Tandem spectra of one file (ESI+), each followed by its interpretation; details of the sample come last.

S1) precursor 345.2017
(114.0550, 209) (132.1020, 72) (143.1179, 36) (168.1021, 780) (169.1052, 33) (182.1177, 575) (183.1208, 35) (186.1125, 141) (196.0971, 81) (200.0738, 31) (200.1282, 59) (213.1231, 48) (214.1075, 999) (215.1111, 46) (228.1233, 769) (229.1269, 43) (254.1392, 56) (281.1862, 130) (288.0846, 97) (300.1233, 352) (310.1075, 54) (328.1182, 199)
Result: Ion C16H29N2O6+, likely [M+H]+ of C16H28N2O6; structure open. Class: Carboxylic acids and derivatives. Retention 237 s.
Peak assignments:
  114.0550 C5H8NO2+
  132.1020 C6H14NO2+
  168.1021 C9H14NO2+ loss of C7H15NO4
  182.1177 C10H16NO2+ loss of C6H13NO4
  186.1125 C9H16NO3+ loss of C7H13NO3
  196.0971 C10H14NO3+ loss of C6H15NO3
  200.1282 C10H18NO3+ loss of C6H11NO3
  213.1231 C10H17N2O3+ loss of C6H12O3
  214.1075 C10H16NO4+ loss of C6H13NO2
  228.1233 C11H18NO4+ loss of C5H11NO2
  254.1392 C13H20NO4+ loss of C3H9NO2
  281.1862 C15H25N2O3+ loss of CH2O2 + H2O

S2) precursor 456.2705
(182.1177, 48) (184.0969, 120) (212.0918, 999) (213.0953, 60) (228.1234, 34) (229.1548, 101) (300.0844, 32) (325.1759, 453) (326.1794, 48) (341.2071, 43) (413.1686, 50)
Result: Ion C22H38N3O7+, likely [M+H]+ of C22H37N3O7; structure open. Retention 239 s.
Peak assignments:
  182.1177 C10H16NO2+
  184.0969 C9H14NO3+
  212.0918 C10H14NO4+
  229.1548 C11H21N2O3+
  325.1759 C16H25N2O5+ loss of C6H13NO2
  341.2071 C17H29N2O5+ loss of C5H9NO2

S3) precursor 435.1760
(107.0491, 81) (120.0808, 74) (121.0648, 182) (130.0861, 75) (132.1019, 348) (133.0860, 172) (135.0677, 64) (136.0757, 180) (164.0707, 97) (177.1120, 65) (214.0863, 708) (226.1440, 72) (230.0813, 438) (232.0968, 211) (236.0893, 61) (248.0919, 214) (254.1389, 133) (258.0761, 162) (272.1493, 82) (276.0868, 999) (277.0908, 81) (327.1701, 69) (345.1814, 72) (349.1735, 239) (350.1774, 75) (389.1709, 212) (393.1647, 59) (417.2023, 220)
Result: Ion C21H27N2O8+, likely [M+H]+ of C21H26N2O8; structure open. Class: Carboxylic acids and derivatives. Retention 240 s.
Peak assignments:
  107.0491 C7H7O+
  121.0648 C8H9O+
  130.0861 C6H12NO2+
  132.1019 C6H14NO2+
  133.0860 C6H13O3+
  136.0757 C8H10NO+
  164.0707 C9H10NO2+
  177.1120 C8H17O4+
  214.0863 C13H12NO2+
  226.1440 C12H20NO3+
  230.0813 C13H12NO3+
  232.0968 C13H14NO3+
  248.0919 C13H14NO4+ loss of C8H13NO4
  254.1389 C13H20NO4+ loss of C8H7NO4
  258.0761 C14H12NO4+ loss of C7H15NO4
  272.1493 C13H22NO5+ loss of C8H5NO3
  276.0868 C14H14NO5+ loss of C7H13NO3
  327.1701 C19H23N2O3+ loss of C2H4O5
  345.1814 C19H25N2O4+ loss of C2H2O4
  389.1709 C20H25N2O6+ loss of CH2O2
  393.1647 C19H25N2O7+ loss of C2H2O

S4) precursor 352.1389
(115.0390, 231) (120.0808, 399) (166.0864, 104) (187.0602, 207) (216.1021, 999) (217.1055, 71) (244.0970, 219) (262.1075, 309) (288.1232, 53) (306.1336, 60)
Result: Ion C17H22NO7+, likely [M+H]+ of C17H21NO7; structure open. Class: Carboxylic acids and derivatives. Retention 240 s.
Peak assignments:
  115.0390 C5H7O3+
  166.0864 C9H12NO2+ loss of C8H10O5
  187.0602 C8H11O5+ loss of C9H11NO2
  216.1021 C13H14NO2+ loss of C4H8O5
  244.0970 C14H14NO3+ loss of C3H8O4
  262.1075 C14H16NO4+ loss of C3H6O3
  288.1232 C16H18NO4+ loss of CH2O2 + H2O
  306.1336 C16H20NO5+ loss of CH2O2

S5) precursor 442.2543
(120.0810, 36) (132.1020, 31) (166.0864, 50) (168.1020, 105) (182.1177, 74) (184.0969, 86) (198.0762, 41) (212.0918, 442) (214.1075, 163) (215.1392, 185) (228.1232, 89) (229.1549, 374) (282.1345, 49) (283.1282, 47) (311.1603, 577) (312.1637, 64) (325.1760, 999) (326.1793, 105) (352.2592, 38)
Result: Ion C21H36N3O7+, likely [M+H]+ of C21H35N3O7; structure open. Class: Carboxylic acids and derivatives. Retention 240 s.
Peak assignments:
  166.0864 C9H12NO2+
  168.1020 C9H14NO2+
  182.1177 C10H16NO2+
  184.0969 C9H14NO3+
  198.0762 C9H12NO4+
  212.0918 C10H14NO4+
  214.1075 C10H16NO4+
  215.1392 C10H19N2O3+
  228.1232 C11H18NO4+
  229.1549 C11H21N2O3+
  282.1345 C14H20NO5+ loss of C7H16N2O2
  283.1282 C13H19N2O5+ loss of C8H17NO2
  311.1603 C15H23N2O5+ loss of C6H13NO2
  325.1760 C16H25N2O5+ loss of C5H11NO2

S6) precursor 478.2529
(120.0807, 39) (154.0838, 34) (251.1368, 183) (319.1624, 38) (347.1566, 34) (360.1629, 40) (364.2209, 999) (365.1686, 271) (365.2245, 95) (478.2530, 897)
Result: Ion C22H37N3NaO7+, likely [M+Na]+ of C22H37N3O7; structure open. Retention 241 s.
Peak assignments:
  251.1368 C11H20N2NaO3+
  364.2209 C17H31N3NaO4+ loss of C5H6O3
  365.1686 C16H26N2NaO6+ loss of C6H11NO
  478.2530 C22H37N3NaO7+ (precursor)

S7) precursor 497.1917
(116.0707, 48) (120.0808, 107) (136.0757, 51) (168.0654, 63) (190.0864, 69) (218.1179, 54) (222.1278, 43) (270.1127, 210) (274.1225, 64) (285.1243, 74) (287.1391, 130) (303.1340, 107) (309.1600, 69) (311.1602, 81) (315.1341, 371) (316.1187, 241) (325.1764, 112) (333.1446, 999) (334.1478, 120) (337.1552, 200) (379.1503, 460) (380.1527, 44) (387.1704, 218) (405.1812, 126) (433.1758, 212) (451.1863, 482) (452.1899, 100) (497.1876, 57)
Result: Ion formula C26H29N2O8+; adduct and structure open. Class: Carboxylic acids and derivatives. Retention 244 s.
Peak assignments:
  116.0707 C5H10NO2+
  136.0757 C8H10NO+
  168.0654 C8H10NO3+
  190.0864 C11H12NO2+
  218.1179 C13H16NO2+
  222.1278 C16H16N+
  270.1127 C16H16NO3+
  274.1225 C19H16NO+
  285.1243 C16H17N2O3+
  287.1391 C16H19N2O3+
  303.1340 C16H19N2O4+ loss of C10H10O4
  309.1600 C19H21N2O2+ loss of C7H8O6
  311.1602 C15H23N2O5+ loss of C11H6O3
  315.1341 C17H19N2O4+ loss of C9H10O4
  316.1187 C17H18NO5+ loss of C9H11NO3
  333.1446 C17H21N2O5+ loss of C9H8O3
  337.1552 C20H21N2O3+ loss of C6H8O5
  379.1503 C18H23N2O7+ loss of C8H6O
  387.1704 C24H23N2O3+ loss of C2H6O5
  405.1812 C24H25N2O4+ loss of C2H4O4
  433.1758 C25H25N2O5+ loss of CH2O2 + H2O
  451.1863 C25H27N2O6+ loss of CH2O2
  497.1876 C26H29N2O8+ (precursor)

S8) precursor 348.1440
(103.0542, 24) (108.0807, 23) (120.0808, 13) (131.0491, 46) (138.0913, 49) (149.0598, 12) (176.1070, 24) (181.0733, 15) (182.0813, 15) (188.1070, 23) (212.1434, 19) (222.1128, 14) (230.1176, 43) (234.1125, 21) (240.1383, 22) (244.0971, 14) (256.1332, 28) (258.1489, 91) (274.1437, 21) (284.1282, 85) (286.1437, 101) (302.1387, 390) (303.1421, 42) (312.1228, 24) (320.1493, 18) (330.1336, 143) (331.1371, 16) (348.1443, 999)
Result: Ion formula C18H22NO6+; adduct and structure open. Retention 245 s.
Peak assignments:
  103.0542 C8H7+
  108.0807 C7H10N+
  131.0491 C9H7O+
  138.0913 C8H12NO+
  176.1070 C11H14NO+ loss of C7H8O5
  188.1070 C12H14NO+ loss of C6H8O5
  212.1434 C15H18N+ loss of C3H4O6
  230.1176 C14H16NO2+ loss of C4H6O4
  234.1125 C13H16NO3+ loss of C5H6O3
  240.1383 C16H18NO+ loss of C2H4O5
  256.1332 C16H18NO2+ loss of C2H4O4
  258.1489 C16H20NO2+ loss of C2H2O4
  274.1437 C16H20NO3+ loss of C2H2O3
  284.1282 C17H18NO3+ loss of CH2O2 + H2O
  286.1437 C17H20NO3+ loss of CH2O3
  302.1387 C17H20NO4+ loss of CH2O2
  312.1228 C18H18NO4+ loss of 2 H2O
  320.1493 C17H22NO5+ loss of CO
  330.1336 C18H20NO5+ loss of H2O
  348.1443 C18H22NO6+ (precursor)

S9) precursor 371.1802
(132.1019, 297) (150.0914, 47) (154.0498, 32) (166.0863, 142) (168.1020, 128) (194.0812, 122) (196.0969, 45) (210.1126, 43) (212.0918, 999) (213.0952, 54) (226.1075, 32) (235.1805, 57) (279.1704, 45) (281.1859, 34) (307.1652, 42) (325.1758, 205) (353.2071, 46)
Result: Ion C17H27N2O7+, likely [M+H]+ of C17H26N2O7; structure open. Class: Carboxylic acids and derivatives. Retention 248 s.
Peak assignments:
  132.1019 C6H14NO2+
  150.0914 C9H12NO+
  166.0863 C9H12NO2+
  168.1020 C9H14NO2+
  194.0812 C10H12NO3+ loss of C7H15NO4
  196.0969 C10H14NO3+ loss of C7H13NO4
  210.1126 C11H16NO3+ loss of C6H11NO4
  212.0918 C10H14NO4+ loss of C7H13NO3
  235.1805 C14H23N2O+ loss of C3H4O6
  279.1704 C15H23N2O3+ loss of C2H4O4
  307.1652 C16H23N2O4+ loss of CH2O2 + H2O
  325.1758 C16H25N2O5+ loss of CH2O2

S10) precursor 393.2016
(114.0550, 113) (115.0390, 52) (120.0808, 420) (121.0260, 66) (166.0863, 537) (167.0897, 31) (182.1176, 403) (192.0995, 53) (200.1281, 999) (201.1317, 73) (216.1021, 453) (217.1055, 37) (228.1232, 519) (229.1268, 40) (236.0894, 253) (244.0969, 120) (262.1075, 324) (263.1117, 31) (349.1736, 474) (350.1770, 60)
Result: Ion C20H29N2O6+, likely [M+H]+ of C20H28N2O6; structure open. Class: Carboxylic acids and derivatives. Retention 249 s.
Peak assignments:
  114.0550 C5H8NO2+
  115.0390 C5H7O3+
  166.0863 C9H12NO2+
  182.1176 C10H16NO2+
  200.1281 C10H18NO3+ loss of C10H11NO3
  216.1021 C13H14NO2+ loss of C7H15NO4
  228.1232 C11H18NO4+ loss of C9H11NO2
  244.0969 C14H14NO3+ loss of C6H15NO3
  262.1075 C14H16NO4+ loss of C6H13NO2

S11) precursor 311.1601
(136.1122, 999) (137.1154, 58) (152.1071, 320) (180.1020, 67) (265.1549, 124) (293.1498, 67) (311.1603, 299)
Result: Ion formula probably C15H23N2O5+. Possibly formed in the source. Retention 250 s.
Peak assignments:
  136.1122 C9H14N+ loss of C6H9NO5
  152.1071 C9H14NO+ loss of C6H9NO4
  180.1020 C10H14NO2+ loss of C5H9NO3
  265.1549 C14H21N2O3+ loss of CH2O2
  293.1498 C15H21N2O4+ loss of H2O
  311.1603 C15H23N2O5+ (precursor)

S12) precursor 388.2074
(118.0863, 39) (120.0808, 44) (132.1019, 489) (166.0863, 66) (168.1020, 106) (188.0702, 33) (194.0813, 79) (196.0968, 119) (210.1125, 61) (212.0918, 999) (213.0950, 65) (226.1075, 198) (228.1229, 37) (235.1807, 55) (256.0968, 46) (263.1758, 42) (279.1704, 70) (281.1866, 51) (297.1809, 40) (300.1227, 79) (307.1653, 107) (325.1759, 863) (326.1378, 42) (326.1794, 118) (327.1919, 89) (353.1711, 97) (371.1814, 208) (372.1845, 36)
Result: Ion C17H30N3O7+, likely [M+NH4]+ of C17H26N2O7; structure open. Class: Carboxylic acids and derivatives. Retention 250 s.
Peak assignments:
  132.1019 C6H14NO2+
  166.0863 C9H12NO2+
  168.1020 C9H14NO2+
  194.0813 C10H12NO3+ loss of C7H18N2O4
  196.0968 C10H14NO3+ loss of C7H16N2O4
  210.1125 C11H16NO3+ loss of C6H14N2O4
  212.0918 C10H14NO4+ loss of C7H16N2O3
  226.1075 C11H16NO4+ loss of C6H14N2O3
  235.1807 C14H23N2O+ loss of C3H7NO6
  256.0968 C15H14NO3+ loss of C2H16N2O4
  263.1758 C15H23N2O2+ loss of C2H7NO5
  279.1704 C15H23N2O3+ loss of C2H7NO4
  281.1866 C15H25N2O3+ loss of C2H5NO4
  297.1809 C15H25N2O4+ loss of C2H5NO3
  307.1653 C16H23N2O4+ loss of CH7NO3
  325.1759 C16H25N2O5+ loss of CH5NO2
  327.1919 C16H27N2O5+ loss of CH3NO2
  353.1711 C17H25N2O6+ loss of H2O + NH3
  371.1814 C17H27N2O7+ loss of NH3

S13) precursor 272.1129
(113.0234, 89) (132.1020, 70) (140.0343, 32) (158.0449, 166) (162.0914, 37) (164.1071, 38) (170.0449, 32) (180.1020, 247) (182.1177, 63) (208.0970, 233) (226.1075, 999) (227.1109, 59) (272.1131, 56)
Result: Ion formula C12H18NO6+; adduct and structure open. Class: Carboxylic acids and derivatives. Retention 250 s.
Peak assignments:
  113.0234 C5H5O3+ loss of C7H13NO3
  132.1020 C6H14NO2+ loss of C6H4O4
  158.0449 C6H8NO4+ loss of C6H10O2
  180.1020 C10H14NO2+ loss of C2H4O4
  182.1177 C10H16NO2+ loss of C2H2O4
  208.0970 C11H14NO3+ loss of CH2O2 + H2O
  226.1075 C11H16NO4+ loss of CH2O2
  272.1131 C12H18NO6+ (precursor)

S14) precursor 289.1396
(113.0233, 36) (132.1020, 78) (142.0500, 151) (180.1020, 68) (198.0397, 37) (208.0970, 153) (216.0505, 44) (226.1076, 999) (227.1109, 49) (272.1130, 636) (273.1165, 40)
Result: Ion formula C12H21N2O6+; adduct and structure open. Class: Carboxylic acids and derivatives. Retention 254 s.
Peak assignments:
  132.1020 C6H14NO2+ loss of C6H7NO4
  142.0500 C6H8NO3+ loss of C6H13NO3
  180.1020 C10H14NO2+ loss of C2H7NO4
  208.0970 C11H14NO3+ loss of CH7NO3
  216.0505 C8H10NO6+ loss of C4H11N
  226.1076 C11H16NO4+ loss of CH5NO2
  272.1130 C12H18NO6+ loss of NH3

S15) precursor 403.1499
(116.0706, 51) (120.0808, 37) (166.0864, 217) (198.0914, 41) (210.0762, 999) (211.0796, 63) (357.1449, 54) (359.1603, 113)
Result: Ion C20H23N2O7+, likely [M+H]+ of C20H22N2O7; structure open. Class: Carboxylic acids and derivatives. Retention 254 s.
Peak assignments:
  116.0706 C5H10NO2+
  166.0864 C9H12NO2+
  198.0914 C13H12NO+
  210.0762 C10H12NO4+ loss of C10H11NO3
  357.1449 C19H21N2O5+ loss of CH2O2
  359.1603 C19H23N2O5+ loss of CO2

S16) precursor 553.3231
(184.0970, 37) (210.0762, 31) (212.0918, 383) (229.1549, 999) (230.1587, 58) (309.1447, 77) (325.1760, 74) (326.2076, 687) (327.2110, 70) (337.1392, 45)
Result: Ion C27H45N4O8+, likely [M+H]+ of C27H44N4O8; structure open. Class: Polypeptides. Retention 255 s.
Peak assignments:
  212.0918 C10H14NO4+
  229.1549 C11H21N2O3+
  309.1447 C15H21N2O5+
  325.1760 C16H25N2O5+
  326.2076 C16H28N3O4+
  337.1392 C16H21N2O6+

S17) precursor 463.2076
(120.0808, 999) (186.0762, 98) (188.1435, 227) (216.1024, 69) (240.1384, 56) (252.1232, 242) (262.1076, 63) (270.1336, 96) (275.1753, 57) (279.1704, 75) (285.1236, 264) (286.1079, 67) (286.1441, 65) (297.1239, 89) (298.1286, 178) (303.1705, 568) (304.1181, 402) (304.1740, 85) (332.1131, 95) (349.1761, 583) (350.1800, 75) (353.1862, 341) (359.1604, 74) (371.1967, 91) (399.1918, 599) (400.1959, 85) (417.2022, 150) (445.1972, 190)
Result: Ion C23H31N2O8+, likely [M+H]+ of C23H30N2O8; structure open. Class: Carboxylic acids and derivatives. Retention 255 s.
Peak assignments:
  186.0762 C8H12NO4+
  188.1435 C13H18N+
  216.1024 C13H14NO2+
  240.1384 C16H18NO+
  252.1232 C13H18NO4+
  262.1076 C14H16NO4+
  270.1336 C13H20NO5+ loss of C10H11NO3
  275.1753 C16H23N2O2+ loss of C7H8O6
  279.1704 C15H23N2O3+ loss of C8H8O5
  285.1236 C16H17N2O3+ loss of C7H14O5
  286.1079 C16H16NO4+ loss of C7H15NO4
  286.1441 C17H20NO3+ loss of C6H11NO5
  297.1239 C17H17N2O3+ loss of C6H14O5
  298.1286 C14H20NO6+ loss of C9H11NO2
  303.1705 C17H23N2O3+ loss of C6H8O5
  304.1181 C16H18NO5+ loss of C7H13NO3
  332.1131 C17H18NO6+ loss of C6H13NO2
  349.1761 C18H25N2O5+ loss of C5H6O3
  353.1862 C21H25N2O3+ loss of C2H6O5
  359.1604 C19H23N2O5+ loss of C4H8O3
  371.1967 C21H27N2O4+ loss of C2H4O4
  399.1918 C22H27N2O5+ loss of CH2O2 + H2O
  417.2022 C22H29N2O6+ loss of CH2O2
  445.1972 C23H29N2O7+ loss of H2O

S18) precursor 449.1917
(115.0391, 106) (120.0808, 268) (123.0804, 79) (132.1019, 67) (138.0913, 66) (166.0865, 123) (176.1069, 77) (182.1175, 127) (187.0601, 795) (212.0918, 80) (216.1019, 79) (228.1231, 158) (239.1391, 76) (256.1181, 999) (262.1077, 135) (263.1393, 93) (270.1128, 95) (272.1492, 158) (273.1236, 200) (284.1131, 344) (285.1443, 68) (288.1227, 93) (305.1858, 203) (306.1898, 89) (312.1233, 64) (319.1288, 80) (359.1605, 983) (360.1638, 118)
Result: Ion C22H29N2O8+, likely [M+H]+ of C22H28N2O8; structure open. Class: Carboxylic acids and derivatives. Retention 258 s.
Peak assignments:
  115.0391 C5H7O3+
  123.0804 C8H11O+
  132.1019 C6H14NO2+
  138.0913 C8H12NO+
  166.0865 C9H12NO2+
  176.1069 C11H14NO+
  182.1175 C10H16NO2+
  187.0601 C8H11O5+
  212.0918 C10H14NO4+
  216.1019 C13H14NO2+
  228.1231 C11H18NO4+
  239.1391 C12H19N2O3+
  256.1181 C12H18NO5+ loss of C10H11NO3
  262.1077 C14H16NO4+ loss of C8H13NO4
  263.1393 C14H19N2O3+ loss of C8H10O5
  270.1128 C16H16NO3+ loss of C6H13NO5
  272.1492 C13H22NO5+ loss of C9H7NO3
  273.1236 C15H17N2O3+ loss of C7H12O5
  284.1131 C13H18NO6+ loss of C9H11NO2
  285.1443 C13H21N2O5+ loss of C9H8O3
  288.1227 C16H18NO4+ loss of C6H11NO4
  305.1858 C17H25N2O3+ loss of C5H4O5
  312.1233 C18H18NO4+ loss of C4H11NO4
  319.1288 C16H19N2O5+ loss of C6H10O3
  359.1605 C19H23N2O5+ loss of C3H6O3

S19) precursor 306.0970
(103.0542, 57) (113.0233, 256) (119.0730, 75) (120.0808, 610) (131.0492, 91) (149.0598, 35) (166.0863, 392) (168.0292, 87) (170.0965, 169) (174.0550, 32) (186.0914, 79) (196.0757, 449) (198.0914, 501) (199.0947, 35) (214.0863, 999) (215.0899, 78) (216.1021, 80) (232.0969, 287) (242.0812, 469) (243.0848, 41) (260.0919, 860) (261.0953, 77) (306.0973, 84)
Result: Ion formula C15H16NO6+; adduct and structure open. Class: Carboxylic acids and derivatives. Retention 260 s.
Peak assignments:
  103.0542 C8H7+
  113.0233 C5H5O3+ loss of C10H11NO3
  131.0492 C9H7O+ loss of C6H9NO5
  166.0863 C9H12NO2+ loss of C6H4O4
  168.0292 C7H6NO4+ loss of C8H10O2
  170.0965 C12H12N+ loss of C3H4O6
  186.0914 C12H12NO+ loss of C3H4O5
  196.0757 C13H10NO+ loss of C2H6O5
  198.0914 C13H12NO+ loss of C2H4O5
  214.0863 C13H12NO2+ loss of C2H4O4
  216.1021 C13H14NO2+ loss of C2H2O4
  232.0969 C13H14NO3+ loss of C2H2O3
  242.0812 C14H12NO3+ loss of CH2O2 + H2O
  260.0919 C14H14NO4+ loss of CH2O2
  306.0973 C15H16NO6+ (precursor)

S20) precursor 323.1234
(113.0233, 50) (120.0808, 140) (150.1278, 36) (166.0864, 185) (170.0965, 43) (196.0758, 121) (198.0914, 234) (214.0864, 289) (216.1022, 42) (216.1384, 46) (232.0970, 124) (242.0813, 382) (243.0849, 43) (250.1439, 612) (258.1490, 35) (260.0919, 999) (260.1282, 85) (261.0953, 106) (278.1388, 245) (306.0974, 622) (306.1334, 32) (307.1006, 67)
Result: Ion C15H19N2O6+, likely [M+NH4]+ of C15H15NO6; structure open. Class: Carboxylic acids and derivatives. Retention 260 s.
Peak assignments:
  113.0233 C5H5O3+
  166.0864 C9H12NO2+ loss of C6H7NO4
  170.0965 C12H12N+ loss of C3H7NO6
  196.0758 C13H10NO+ loss of C2H9NO5
  198.0914 C13H12NO+ loss of C2H7NO5
  214.0864 C13H12NO2+ loss of C2H7NO4
  216.1022 C13H14NO2+ loss of C2H5NO4
  216.1384 C14H18NO+ loss of CHNO5
  232.0970 C13H14NO3+ loss of C2H5NO3
  242.0813 C14H12NO3+ loss of CH7NO3
  260.0919 C14H14NO4+ loss of CH5NO2
  306.0974 C15H16NO6+ loss of NH3

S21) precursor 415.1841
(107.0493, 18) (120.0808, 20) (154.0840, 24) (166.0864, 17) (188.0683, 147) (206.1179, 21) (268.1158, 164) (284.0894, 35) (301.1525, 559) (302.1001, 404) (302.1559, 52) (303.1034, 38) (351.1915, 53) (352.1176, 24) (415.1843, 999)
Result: Ion C20H28N2NaO6+, likely [M+Na]+ of C20H28N2O6; structure open. Class: Carboxylic acids and derivatives. Retention 262 s.
Candidates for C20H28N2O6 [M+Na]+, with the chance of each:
  CC(C)CC(NC(=O)C(Cc1ccccc1)NC(=O)CCCC(=O)O)C(=O)O (in silico): 0.09
  CC(C)CC(NC(=O)CCCC(=O)O)C(=O)NC(Cc1ccccc1)C(=O)O (in silico): 0.05
  not listed: 0.86
Peak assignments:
  154.0840 C6H13NNaO2+
  188.0683 C9H11NNaO2+
  268.1158 C11H19NNaO5+ loss of C9H9NO
  284.0894 C14H15NNaO4+ loss of C6H13NO2
  301.1525 C15H22N2NaO3+ loss of C5H6O3
  302.1001 C14H17NNaO5+ loss of C6H11NO
  351.1915 C18H27N2O5+ loss of C2HNaO
  415.1843 C20H28N2NaO6+ (precursor)

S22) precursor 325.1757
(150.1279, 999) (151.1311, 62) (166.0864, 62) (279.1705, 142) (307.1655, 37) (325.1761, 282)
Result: Ion formula C16H25N2O5+; adduct and structure open. Class: Carboxylic acids and derivatives. Possibly formed in the source. Retention 265 s.
Peak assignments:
  150.1279 C10H16N+ loss of C6H9NO5
  166.0864 C9H12NO2+ loss of C7H13NO3
  279.1705 C15H23N2O3+ loss of CH2O2
  325.1761 C16H25N2O5+ (precursor)

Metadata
Source: Bacillus sp. YR335
Mass spectrometer: Q Exactive
Extract: methanol-water (1:1)
Medium: R2A
Material: culture supernatant
Method: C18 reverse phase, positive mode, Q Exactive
Strain: Bacillus sp. YR335
Dataset: Populus trees 153 microbial isolates
